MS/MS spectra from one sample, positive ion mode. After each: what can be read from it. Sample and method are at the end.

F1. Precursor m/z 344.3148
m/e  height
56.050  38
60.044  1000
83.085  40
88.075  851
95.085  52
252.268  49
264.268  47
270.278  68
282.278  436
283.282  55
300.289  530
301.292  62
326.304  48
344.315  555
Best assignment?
C20H42NO3+; most likely C20H41NO3 as [M+H]+. No structure assigned. Elutes at 6.5 min.
Annotated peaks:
  60.044 = C2H6NO+
  83.085 = C6H11+
  88.075 = C4H10NO+
  95.085 = C7H11+
  252.268 = C17H34N+
  264.268 = C18H34N+
  270.278 = C17H36NO+
  282.278 = C18H36NO+
  300.289 = C18H38NO2+
  326.304 = C20H40NO2+
  344.315 = C20H42NO3+ (precursor)
Ranked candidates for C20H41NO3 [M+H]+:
  4-(hydroxymethyl)-2-methyl-6-tetradecyl-1,3-oxazinan-5-ol, CCCCCCCCCCCCCCC1OC(C)NC(CO)C1O, p=39%
  something else, p=61%

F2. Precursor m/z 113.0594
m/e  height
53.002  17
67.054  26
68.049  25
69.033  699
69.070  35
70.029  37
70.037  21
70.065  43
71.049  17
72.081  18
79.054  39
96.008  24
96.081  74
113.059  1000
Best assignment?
The ion is C6H9O2+. Possibly formed in the source. Elutes at 6.7 min.
Annotated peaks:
  69.033 = C4H5O+
  69.070 = C5H9+
  113.059 = C6H9O2+ (precursor)

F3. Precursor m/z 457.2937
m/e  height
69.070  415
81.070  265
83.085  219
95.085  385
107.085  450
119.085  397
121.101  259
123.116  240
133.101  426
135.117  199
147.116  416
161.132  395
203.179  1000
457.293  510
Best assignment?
The ion is C28H41O5+. Elutes at 6.5 min.
Annotated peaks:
  69.070 = C5H9+
  81.070 = C6H9+
  83.085 = C6H11+
  95.085 = C7H11+
  107.085 = C8H11+
  119.085 = C9H11+
  121.101 = C9H13+
  123.116 = C9H15+
  133.101 = C10H13+
  135.117 = C10H15+
  147.116 = C11H15+
  161.132 = C12H17+
  203.179 = C15H23+
  457.293 = C28H41O5+ (precursor)

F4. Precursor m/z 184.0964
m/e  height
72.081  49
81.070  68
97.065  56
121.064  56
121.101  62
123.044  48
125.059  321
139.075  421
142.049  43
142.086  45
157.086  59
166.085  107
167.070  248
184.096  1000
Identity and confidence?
C9H14NO3+; most likely C9H13NO3 as [M+H]+. No structure assigned. Elutes at 6.7 min.
Annotated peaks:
  72.081 = C4H10N+
  81.070 = C6H9+
  97.065 = C6H9O+
  121.064 = C8H9O+
  123.044 = C7H7O2+
  125.059 = C7H9O2+
  139.075 = C8H11O2+
  142.049 = C6H8NO3+
  142.086 = C7H12NO2+
  157.086 = C8H13O3+
  166.085 = C9H12NO2+
  167.070 = C9H11O3+
  184.096 = C9H14NO3+ (precursor)
Ranked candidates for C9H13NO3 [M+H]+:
  3-Aipta, CC(=O)C1=C(O)C(C(C)C)NC1=O, p=20%
  something else, p=80%

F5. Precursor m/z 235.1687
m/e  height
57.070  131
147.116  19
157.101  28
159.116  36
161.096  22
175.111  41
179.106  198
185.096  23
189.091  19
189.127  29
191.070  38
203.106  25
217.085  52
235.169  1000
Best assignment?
C15H23O2+; most likely C15H22O2 as [M+H]+. No structure assigned. Elutes at 6.7 min.
Annotated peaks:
  57.070 = C4H9+
  147.116 = C11H15+
  157.101 = C12H13+
  159.116 = C12H15+
  161.096 = C11H13O+
  175.111 = C12H15O+
  179.106 = C11H15O2+
  189.127 = C13H17O+
  235.169 = C15H23O2+ (precursor)
Ranked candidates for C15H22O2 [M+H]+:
  3,5-Ditert-butyl-4-hydroxybenzaldehyde, CC(C)(C)c1cc(C=O)cc(C(C)(C)C)c1O, p=37%
  3,5-Di-tert-butylsalicylaldehyde, CC(C)(C)c1cc(C=O)c(O)c(C(C)(C)C)c1, p=19%
  3,5-Di-tert-butylbenzoic acid, CC(C)(C)c1cc(C(=O)O)cc(C(C)(C)C)c1, p=4%
  something else, p=40%

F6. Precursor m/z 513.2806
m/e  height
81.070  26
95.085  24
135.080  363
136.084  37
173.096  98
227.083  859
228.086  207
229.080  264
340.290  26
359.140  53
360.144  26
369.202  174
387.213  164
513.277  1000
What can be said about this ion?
No confident match or formula. Elutes at 6.7 min.

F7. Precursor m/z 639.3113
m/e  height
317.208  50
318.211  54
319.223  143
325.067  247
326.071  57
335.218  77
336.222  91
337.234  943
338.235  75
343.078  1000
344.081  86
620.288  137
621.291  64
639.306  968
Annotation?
No confident match or formula. Elutes at 6.7 min.

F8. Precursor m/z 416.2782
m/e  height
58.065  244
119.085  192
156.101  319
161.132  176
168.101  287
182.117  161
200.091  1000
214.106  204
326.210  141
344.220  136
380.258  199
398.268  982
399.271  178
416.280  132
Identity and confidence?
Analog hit: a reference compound | CCC(C)c1c(O)c(C(=O)C2C3C(C)CC(C)CC3C=CC2C2(C)OC2C)c(O)n1C | [M+H]+ | delta -14.0157 | -CH2. So [M+H]+ of C25H37NO4. Likely change: one CH2 fewer (demethylated form or lower homolog). The link is tentative. Elutes at 6.7 min.
Annotated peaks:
  119.085 = C9H11+
  156.101 = C8H14NO2+
  161.132 = C12H17+
  168.101 = C9H14NO2+
  182.117 = C10H16NO2+
  200.091 = C9H14NO4+
  214.106 = C10H16NO4+
  326.210 = C21H28NO2+
  344.220 = C21H30NO3+
  380.258 = C25H34NO2+
  398.268 = C25H36NO3+
  416.280 = C25H38NO4+ (precursor)

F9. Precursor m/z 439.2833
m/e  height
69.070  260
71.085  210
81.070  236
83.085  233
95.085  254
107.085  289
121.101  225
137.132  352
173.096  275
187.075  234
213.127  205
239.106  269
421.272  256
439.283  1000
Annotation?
The ion is C28H39O4+. Elutes at 6.4 min.
Annotated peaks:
  69.070 = C5H9+
  71.085 = C5H11+
  81.070 = C6H9+
  83.085 = C6H11+
  95.085 = C7H11+
  107.085 = C8H11+
  121.101 = C9H13+
  137.132 = C10H17+
  173.096 = C12H13O+
  187.075 = C12H11O2+
  213.127 = C15H17O+
  239.106 = C16H15O2+
  421.272 = C28H37O3+
  439.283 = C28H39O4+ (precursor)

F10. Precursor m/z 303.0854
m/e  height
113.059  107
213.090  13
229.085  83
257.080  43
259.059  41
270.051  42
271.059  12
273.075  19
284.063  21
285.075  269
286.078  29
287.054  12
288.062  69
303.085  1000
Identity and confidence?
The ion is C16H15O6+. Elutes at 6.6 min.
Annotated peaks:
  113.059 = C6H9O2+
  213.090 = C14H13O2+
  229.085 = C14H13O3+
  257.080 = C15H13O4+
  259.059 = C14H11O5+
  270.051 = C15H10O5+•
  271.059 = C15H11O5+
  273.075 = C15H13O5+
  285.075 = C16H13O5+
  287.054 = C15H11O6+
  288.062 = C15H12O6+•
  303.085 = C16H15O6+ (precursor)

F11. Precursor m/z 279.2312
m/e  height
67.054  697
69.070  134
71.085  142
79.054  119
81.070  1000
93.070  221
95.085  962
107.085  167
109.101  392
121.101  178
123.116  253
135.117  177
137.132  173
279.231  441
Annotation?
The ion is C18H31O2+. Elutes at 6.7 min.
Annotated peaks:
  67.054 = C5H7+
  69.070 = C5H9+
  71.085 = C5H11+
  79.054 = C6H7+
  81.070 = C6H9+
  93.070 = C7H9+
  95.085 = C7H11+
  107.085 = C8H11+
  109.101 = C8H13+
  121.101 = C9H13+
  123.116 = C9H15+
  135.117 = C10H15+
  137.132 = C10H17+
  279.231 = C18H31O2+ (precursor)

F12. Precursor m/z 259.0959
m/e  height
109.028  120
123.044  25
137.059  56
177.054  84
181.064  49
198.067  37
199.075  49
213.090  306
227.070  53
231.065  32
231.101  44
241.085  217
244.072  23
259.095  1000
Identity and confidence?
C15H15O4+; most likely C15H14O4 as [M+H]+. No structure assigned. Elutes at 6.7 min.
Annotated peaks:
  109.028 = C6H5O2+
  123.044 = C7H7O2+
  137.059 = C8H9O2+
  177.054 = C10H9O3+
  181.064 = C13H9O+
  198.067 = C13H10O2+•
  199.075 = C13H11O2+
  213.090 = C14H13O2+
  227.070 = C14H11O3+
  231.065 = C13H11O4+
  231.101 = C14H15O3+
  241.085 = C15H13O3+
  259.095 = C15H15O4+ (precursor)

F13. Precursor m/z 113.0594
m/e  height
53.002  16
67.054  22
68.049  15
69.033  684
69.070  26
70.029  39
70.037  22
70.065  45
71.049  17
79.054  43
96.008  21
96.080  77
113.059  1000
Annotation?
The ion is C6H9O2+. Elutes at 6.5 min.
Annotated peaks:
  69.033 = C4H5O+
  113.059 = C6H9O2+ (precursor)
Ranked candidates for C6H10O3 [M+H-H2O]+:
  (Hydroxyethyl)methacrylate, C=C(C)C(=O)OCCO, p=39%
  something else, p=61%

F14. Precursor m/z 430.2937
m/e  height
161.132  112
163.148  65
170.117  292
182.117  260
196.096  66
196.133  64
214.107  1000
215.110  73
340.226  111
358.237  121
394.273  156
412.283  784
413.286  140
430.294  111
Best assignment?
Level 2: C26H39NO4 | [M+H]+ | CCC(C)c1c(O)c(C(=O)C2C3C(C)CC(C)CC3C=CC2C2(C)OC2C)c(O)n1C. Elutes at 6.6 min.
Annotated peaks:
  161.132 = C12H17+
  163.148 = C12H19+
  170.117 = C9H16NO2+ (*c1c(O)c(C(C)CC)n(C)c1O)
  182.117 = C10H16NO2+
  196.096 = C10H14NO3+ (*C(=O)c1c(O)c(C(C)CC)n(C)c1O)
  196.133 = C11H18NO2+
  214.107 = C10H16NO4+
  340.226 = C22H30NO2+
  358.237 = C22H32NO3+ (*C1C=CC2CC(C)CC(C)C2C1C(=O)c1c(O)c(C(C)CC)n(C)c1O)
  394.273 = C26H36NO2+
  412.283 = C26H38NO3+
  430.294 = C26H40NO4+ (precursor)

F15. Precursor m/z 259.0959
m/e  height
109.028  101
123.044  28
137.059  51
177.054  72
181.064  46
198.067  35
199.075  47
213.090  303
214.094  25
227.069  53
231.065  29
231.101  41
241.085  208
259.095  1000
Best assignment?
C15H15O4+; most likely C15H14O4 as [M+H]+. No structure assigned. Elutes at 6.5 min.
Annotated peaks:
  109.028 = C6H5O2+
  123.044 = C7H7O2+
  137.059 = C8H9O2+
  177.054 = C10H9O3+
  181.064 = C13H9O+
  198.067 = C13H10O2+•
  199.075 = C13H11O2+
  213.090 = C14H13O2+
  227.069 = C14H11O3+
  231.065 = C13H11O4+
  231.101 = C14H15O3+
  241.085 = C15H13O3+
  259.095 = C15H15O4+ (precursor)

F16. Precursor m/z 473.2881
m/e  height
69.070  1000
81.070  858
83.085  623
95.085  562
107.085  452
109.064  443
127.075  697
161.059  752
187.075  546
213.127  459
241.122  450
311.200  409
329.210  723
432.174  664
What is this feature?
The ion is C28H41O6+. Elutes at 6.6 min.
Annotated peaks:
  69.070 = C5H9+
  81.070 = C6H9+
  83.085 = C6H11+
  95.085 = C7H11+
  107.085 = C8H11+
  109.064 = C7H9O+
  127.075 = C7H11O2+
  161.059 = C10H9O2+
  187.075 = C12H11O2+
  213.127 = C15H17O+
  241.122 = C16H17O2+
  311.200 = C21H27O2+
  329.210 = C21H29O3+

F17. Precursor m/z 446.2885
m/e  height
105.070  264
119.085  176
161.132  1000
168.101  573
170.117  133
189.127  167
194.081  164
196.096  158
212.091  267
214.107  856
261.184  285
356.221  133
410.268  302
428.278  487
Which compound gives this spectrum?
C26H40NO5+; most likely C26H39NO5 as [M+H]+. No structure assigned. Elutes at 6.4 min.
Annotated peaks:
  105.070 = C8H9+
  119.085 = C9H11+
  161.132 = C12H17+
  168.101 = C9H14NO2+
  170.117 = C9H16NO2+
  189.127 = C13H17O+
  194.081 = C10H12NO3+
  196.096 = C10H14NO3+
  212.091 = C10H14NO4+
  214.107 = C10H16NO4+
  261.184 = C17H25O2+
  356.221 = C22H30NO3+
  410.268 = C26H36NO3+
  428.278 = C26H38NO4+

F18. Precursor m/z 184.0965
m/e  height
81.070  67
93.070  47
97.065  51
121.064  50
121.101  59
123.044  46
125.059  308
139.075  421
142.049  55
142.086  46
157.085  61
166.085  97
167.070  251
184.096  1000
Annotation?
C9H14NO3+; most likely C9H13NO3 as [M+H]+. No structure assigned. Elutes at 6.5 min.
Annotated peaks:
  81.070 = C6H9+
  93.070 = C7H9+
  97.065 = C6H9O+
  121.064 = C8H9O+
  123.044 = C7H7O2+
  125.059 = C7H9O2+
  139.075 = C8H11O2+
  142.049 = C6H8NO3+
  142.086 = C7H12NO2+
  157.085 = C8H13O3+
  166.085 = C9H12NO2+
  167.070 = C9H11O3+
  184.096 = C9H14NO3+ (precursor)
Ranked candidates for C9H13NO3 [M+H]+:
  3-Aipta, CC(=O)C1=C(O)C(C(C)C)NC1=O, p=20%
  something else, p=80%

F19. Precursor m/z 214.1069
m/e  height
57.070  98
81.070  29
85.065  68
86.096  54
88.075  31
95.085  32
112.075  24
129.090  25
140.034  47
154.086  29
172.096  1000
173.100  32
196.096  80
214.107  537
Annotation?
The ion is C10H16NO4+. Elutes at 6.5 min.
Annotated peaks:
  57.070 = C4H9+
  85.065 = C5H9O+
  86.096 = C5H12N+
  140.034 = C6H6NO3+
  172.096 = C8H14NO3+
  196.096 = C10H14NO3+
  214.107 = C10H16NO4+ (precursor)

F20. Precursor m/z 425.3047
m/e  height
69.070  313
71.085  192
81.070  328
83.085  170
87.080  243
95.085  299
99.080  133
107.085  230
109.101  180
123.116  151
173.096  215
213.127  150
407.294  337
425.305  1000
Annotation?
The ion is C28H41O3+. Elutes at 6.5 min.
Annotated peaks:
  69.070 = C5H9+
  71.085 = C5H11+
  81.070 = C6H9+
  83.085 = C6H11+
  87.080 = C5H11O+
  95.085 = C7H11+
  99.080 = C6H11O+
  107.085 = C8H11+
  109.101 = C8H13+
  123.116 = C9H15+
  173.096 = C12H13O+
  213.127 = C15H17O+
  407.294 = C28H39O2+
  425.305 = C28H41O3+ (precursor)

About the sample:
Organism: Alternaria
Instrument: Q Exactive
Method: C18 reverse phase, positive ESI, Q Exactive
Time: 3 weeks
Extract: ethyl acetate
Material: fungal culture extract
Title: Chemical and Genetic Fungal Diversity
